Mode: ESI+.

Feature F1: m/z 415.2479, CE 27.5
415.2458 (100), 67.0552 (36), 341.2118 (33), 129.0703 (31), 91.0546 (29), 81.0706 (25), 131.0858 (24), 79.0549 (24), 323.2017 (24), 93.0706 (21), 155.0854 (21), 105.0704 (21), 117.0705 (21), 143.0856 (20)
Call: Ion formula C25H35O5+; adduct and structure open. Estimated probability 0.96.

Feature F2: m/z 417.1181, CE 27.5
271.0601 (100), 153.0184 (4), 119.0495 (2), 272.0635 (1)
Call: Ion formula C21H21O9+; adduct and structure open. Estimated probability 0.98.
Candidates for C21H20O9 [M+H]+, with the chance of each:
  CC1OC(Oc2cc(O)c3c(=O)cc(-c4ccc(O)cc4)oc3c2)C(O)C(O)C1O (0.19)
  CC1OC(Oc2cc(O)c3c(=O)c(-c4ccc(O)cc4)coc3c2)C(O)C(O)C1O (0.04)
  CC1OC(Oc2ccc(-c3cc(=O)c4c(O)cc(O)cc4o3)cc2)C(O)C(O)C1O (0.03)
  other (0.74)

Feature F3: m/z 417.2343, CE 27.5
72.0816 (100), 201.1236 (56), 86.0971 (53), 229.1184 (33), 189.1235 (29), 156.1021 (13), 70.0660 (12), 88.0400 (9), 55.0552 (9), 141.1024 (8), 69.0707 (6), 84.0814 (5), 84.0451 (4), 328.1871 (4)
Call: C18H33N4O7+; most likely C18H32N4O7 as [M+H]+. No structure assigned. Class: Polypeptides. Estimated probability 0.98.

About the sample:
Species named by the depositors: Raphanus sativus
MS platform: Q Exactive
Project: Reference metabolome of Raphanus sativus, several tissues, redundant spectra removed
